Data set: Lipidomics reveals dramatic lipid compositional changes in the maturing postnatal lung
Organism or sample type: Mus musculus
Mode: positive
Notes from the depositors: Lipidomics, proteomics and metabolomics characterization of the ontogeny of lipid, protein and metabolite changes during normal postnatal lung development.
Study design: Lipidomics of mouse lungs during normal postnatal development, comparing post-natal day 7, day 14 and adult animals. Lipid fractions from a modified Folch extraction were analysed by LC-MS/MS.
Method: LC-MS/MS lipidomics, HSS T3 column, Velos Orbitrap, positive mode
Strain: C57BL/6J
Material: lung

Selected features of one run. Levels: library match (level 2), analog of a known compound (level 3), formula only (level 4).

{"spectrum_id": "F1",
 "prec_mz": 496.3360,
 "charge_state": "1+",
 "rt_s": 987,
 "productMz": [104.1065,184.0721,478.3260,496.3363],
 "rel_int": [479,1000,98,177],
 "label": ["C5H14NO+","C5H15NO4P+","C24H49NO6P+","C24H51NO7P+ precursor"]}
Call: Level 3: LPC 16:0 | C24H50NO7P | [M+H]+.

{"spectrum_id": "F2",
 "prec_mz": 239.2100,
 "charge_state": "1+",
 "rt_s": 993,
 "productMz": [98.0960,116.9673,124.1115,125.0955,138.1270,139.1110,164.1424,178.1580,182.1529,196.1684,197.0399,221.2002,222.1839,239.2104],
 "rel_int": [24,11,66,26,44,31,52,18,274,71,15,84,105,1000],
 "label": ["C6H12N+","","C8H14N+","C8H13O+","C9H16N+","C9H15O+","C11H18N+","C12H20N+","C11H20NO+","C12H22NO+","","C14H25N2+","C14H24NO+","C14H27N2O+ precursor"]}
Call: Likely formula C14H26N2O ([M+H]+, ion C14H27N2O+). Estimated probability 0.72.

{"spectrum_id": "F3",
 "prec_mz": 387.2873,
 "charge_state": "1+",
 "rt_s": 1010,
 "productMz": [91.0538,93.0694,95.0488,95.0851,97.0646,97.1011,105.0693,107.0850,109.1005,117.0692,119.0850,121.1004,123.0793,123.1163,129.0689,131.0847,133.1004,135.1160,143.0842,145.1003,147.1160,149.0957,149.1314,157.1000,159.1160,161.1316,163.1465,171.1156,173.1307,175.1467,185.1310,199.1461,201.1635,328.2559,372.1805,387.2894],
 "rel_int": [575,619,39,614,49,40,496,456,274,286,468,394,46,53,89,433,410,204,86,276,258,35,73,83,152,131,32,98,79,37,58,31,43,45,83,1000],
 "label": ["C7H7+","C7H9+","C6H7O+","C7H11+","C6H9O+","","C8H9+","C8H11+","C8H13+","C9H9+","C9H11+","C9H13+","C8H11O+","C9H15+","C10H9+","C10H11+","C10H13+","C10H15+","C11H11+","C11H13+","C11H15+","C10H13O+","C11H17+","C12H13+","C12H15+","C12H17+","C12H19+","C13H15+","C13H17+","C13H19+","C14H17+","","C15H21+","","","C25H39O3+ precursor"]}
Call: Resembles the [M+H]+ spectrum of *OCC1CO1 with * = one 20:4 acyl chain (m/z 361.2737); the precursor differs by +C2H2. Formula C25H38O3, [M+H]+. Probably C2H2 more (two carbons and a double bond); the site is not known. The link is tentative.

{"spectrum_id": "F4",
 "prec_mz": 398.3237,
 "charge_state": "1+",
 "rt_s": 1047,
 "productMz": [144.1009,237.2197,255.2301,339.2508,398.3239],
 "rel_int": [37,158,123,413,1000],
 "label": ["C7H14NO2+","C16H29O+","C16H31O2+","C20H35O4+","C23H44NO4+ precursor"]}
Call: Ion formula C23H44NO4+; adduct and structure open. Class: Fatty Acyls. Estimated probability 1.00.

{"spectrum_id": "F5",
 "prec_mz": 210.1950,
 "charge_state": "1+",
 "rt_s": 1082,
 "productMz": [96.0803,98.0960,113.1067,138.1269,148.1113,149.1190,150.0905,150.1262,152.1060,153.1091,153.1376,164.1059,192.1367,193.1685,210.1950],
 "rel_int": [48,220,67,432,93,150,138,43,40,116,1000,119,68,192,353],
 "label": ["C6H10N+","C6H12N+","C6H13N2+","C9H16N+","","C10H15N+•","","C10H16N+","","","C9H17N2+","","","C12H21N2+","C12H24N3+ precursor"]}
Call: Likely formula C12H23N3 ([M+H]+, ion C12H24N3+). Estimated probability 0.84.

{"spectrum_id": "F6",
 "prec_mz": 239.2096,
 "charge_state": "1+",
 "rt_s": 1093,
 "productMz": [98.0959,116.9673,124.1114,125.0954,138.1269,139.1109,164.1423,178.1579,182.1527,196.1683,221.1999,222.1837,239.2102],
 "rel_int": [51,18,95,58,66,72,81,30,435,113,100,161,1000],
 "label": ["C6H12N+","","C8H14N+","C8H13O+","C9H16N+","C9H15O+","C11H18N+","C12H20N+","C11H20NO+","C12H22NO+","C14H25N2+","C14H24NO+","C14H27N2O+ precursor"]}
Call: Likely formula C14H26N2O ([M+H]+, ion C14H27N2O+). Estimated probability 0.72.

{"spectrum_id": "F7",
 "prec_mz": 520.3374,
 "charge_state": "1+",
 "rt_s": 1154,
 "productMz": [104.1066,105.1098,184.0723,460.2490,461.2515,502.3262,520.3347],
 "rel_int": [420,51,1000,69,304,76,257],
 "label": ["C5H14NO+","","C5H15NO4P+","","","C26H49NO6P+","C26H51NO7P+ precursor"]}
Call: Lipid: LPC 18:2 (C26H50NO7P, [M+H]+).

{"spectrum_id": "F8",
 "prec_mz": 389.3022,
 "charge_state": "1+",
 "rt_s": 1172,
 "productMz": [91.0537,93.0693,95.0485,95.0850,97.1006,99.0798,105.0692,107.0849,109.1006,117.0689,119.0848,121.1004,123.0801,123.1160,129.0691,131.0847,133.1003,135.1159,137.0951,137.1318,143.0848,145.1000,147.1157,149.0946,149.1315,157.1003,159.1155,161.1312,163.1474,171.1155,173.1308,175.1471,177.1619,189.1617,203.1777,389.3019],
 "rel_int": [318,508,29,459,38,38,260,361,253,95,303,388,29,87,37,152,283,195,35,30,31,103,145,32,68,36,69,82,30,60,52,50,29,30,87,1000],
 "label": ["C7H7+","C7H9+","C6H7O+","C7H11+","C7H13+","C6H11O+","C8H9+","C8H11+","C8H13+","C9H9+","C9H11+","C9H13+","C8H11O+","C9H15+","C10H9+","C10H11+","C10H13+","C10H15+","C9H13O+","C10H17+","C11H11+","C11H13+","C11H15+","C10H13O+","C11H17+","C12H13+","C12H15+","C12H17+","C12H19+","C13H15+","C13H17+","C13H19+","C13H21+","C14H21+","C15H23+","C25H41O3+ precursor"]}
Call: Ion formula C25H41O3+; adduct and structure open. Estimated probability 1.00.

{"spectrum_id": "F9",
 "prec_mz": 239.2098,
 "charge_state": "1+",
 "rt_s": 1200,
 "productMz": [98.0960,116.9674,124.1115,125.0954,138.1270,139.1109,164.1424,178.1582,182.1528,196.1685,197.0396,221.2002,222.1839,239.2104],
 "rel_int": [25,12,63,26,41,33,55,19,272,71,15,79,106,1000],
 "label": ["C6H12N+","","C8H14N+","C8H13O+","C9H16N+","C9H15O+","C11H18N+","C12H20N+","C11H20NO+","C12H22NO+","","C14H25N2+","C14H24NO+","C14H27N2O+ precursor"]}
Call: Likely formula C14H26N2O ([M+H]+, ion C14H27N2O+). Estimated probability 0.72.

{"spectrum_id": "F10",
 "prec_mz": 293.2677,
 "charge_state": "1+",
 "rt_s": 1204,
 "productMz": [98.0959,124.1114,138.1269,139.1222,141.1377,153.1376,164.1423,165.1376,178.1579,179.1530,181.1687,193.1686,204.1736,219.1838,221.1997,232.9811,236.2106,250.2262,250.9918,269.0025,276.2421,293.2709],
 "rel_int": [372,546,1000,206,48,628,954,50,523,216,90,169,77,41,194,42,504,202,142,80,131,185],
 "label": ["C6H12N+","C8H14N+","C9H16N+","C8H15N2+","C8H17N2+","C9H17N2+","C11H18N+","C10H17N2+","C12H20N+","C11H19N2+","C11H21N2+","C12H21N2+","C14H22N+","C14H23N2+","C14H25N2+","","C14H26N3+","C15H28N3+","","","C17H30N3+","C17H33N4+ precursor"]}
Call: Likely formula C17H32N4 ([M+H]+, ion C17H33N4+). Estimated probability 0.95.

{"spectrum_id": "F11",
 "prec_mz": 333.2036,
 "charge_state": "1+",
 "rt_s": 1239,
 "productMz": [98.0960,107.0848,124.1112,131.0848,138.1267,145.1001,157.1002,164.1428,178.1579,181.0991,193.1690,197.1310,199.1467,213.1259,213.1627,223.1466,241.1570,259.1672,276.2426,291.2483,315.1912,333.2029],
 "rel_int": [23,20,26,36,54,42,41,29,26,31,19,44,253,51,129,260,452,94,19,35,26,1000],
 "label": ["","C8H11+","","C10H11+","","C11H13+","C12H13+","","","C14H13+","","C15H17+","C15H19+","C15H17O+","C16H21+","C17H19+","C17H21O+","C17H23O2+","","","","C20H29O4+ precursor"]}
Call: Ion formula C20H29O4+; adduct and structure open. Estimated probability 1.00.

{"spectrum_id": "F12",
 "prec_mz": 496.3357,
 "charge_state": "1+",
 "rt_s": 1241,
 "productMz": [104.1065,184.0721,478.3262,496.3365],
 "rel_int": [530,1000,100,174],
 "label": ["C5H14NO+","C5H15NO4P+","C24H49NO6P+","C24H51NO7P+ precursor"]}
Call: Lipid: LPC 16:0 (C24H50NO7P, [M+H]+).

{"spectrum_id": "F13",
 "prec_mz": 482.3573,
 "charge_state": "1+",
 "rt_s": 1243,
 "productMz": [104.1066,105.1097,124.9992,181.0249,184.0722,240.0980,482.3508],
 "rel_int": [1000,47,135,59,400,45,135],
 "label": ["C5H14NO+","","C2H6O4P+","C5H10O5P+","C5H15NO4P+","C8H19NO5P+",""]}
Call: [M+H]+ of LPC O-16:0, C24H52NO6P; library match, given at the level the spectrum supports. (ether lysophosphatidylcholine)

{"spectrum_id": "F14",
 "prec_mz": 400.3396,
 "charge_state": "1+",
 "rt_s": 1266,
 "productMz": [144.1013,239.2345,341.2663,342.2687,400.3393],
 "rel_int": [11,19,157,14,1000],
 "label": ["C7H14NO2+","C16H31O+","C20H37O4+","","C23H46NO4+ precursor"]}
Call: Ion formula C23H46NO4+; adduct and structure open. Class: Fatty Acyls. Estimated probability 1.00.

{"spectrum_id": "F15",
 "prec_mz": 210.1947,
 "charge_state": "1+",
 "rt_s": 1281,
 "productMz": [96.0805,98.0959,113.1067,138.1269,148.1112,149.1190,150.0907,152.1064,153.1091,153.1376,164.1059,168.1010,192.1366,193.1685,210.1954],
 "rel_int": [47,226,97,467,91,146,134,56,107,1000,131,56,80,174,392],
 "label": ["C6H10N+","C6H12N+","C6H13N2+","C9H16N+","","C10H15N+•","","","","C9H17N2+","","","","C12H21N2+","C12H24N3+ precursor"]}
Call: Likely formula C12H23N3 ([M+H]+, ion C12H24N3+). Estimated probability 0.84.

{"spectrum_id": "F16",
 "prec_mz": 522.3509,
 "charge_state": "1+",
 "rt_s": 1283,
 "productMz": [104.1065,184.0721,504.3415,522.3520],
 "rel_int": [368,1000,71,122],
 "label": ["C5H14NO+","C5H15NO4P+","C26H51NO6P+","C26H53NO7P+ precursor"]}
Call: Fragments are those of a lysophosphatidylcholine. Mass fits LPC 18:1, C26H52NO7P, as [M+H]+.

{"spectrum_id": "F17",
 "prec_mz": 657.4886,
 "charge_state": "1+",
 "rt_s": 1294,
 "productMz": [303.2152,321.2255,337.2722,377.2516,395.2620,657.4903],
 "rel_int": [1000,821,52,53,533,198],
 "label": ["C16H31O5+","C16H33O6+","C21H37O3+","C19H37O7+","C19H39O8+","C37H69O9+ precursor"]}
Call: Level 4: C37H68O9 | [M+H]+.

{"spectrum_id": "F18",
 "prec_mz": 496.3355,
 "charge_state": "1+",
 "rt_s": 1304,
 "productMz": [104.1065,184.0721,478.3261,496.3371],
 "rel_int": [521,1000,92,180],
 "label": ["C5H14NO+","C5H15NO4P+","C24H49NO6P+","C24H51NO7P+ precursor"]}
Call: [M+H]+ of LPC 16:0, C24H50NO7P (rule-based lipid annotation). The spectrum gives chain length, not branching or attachment site.
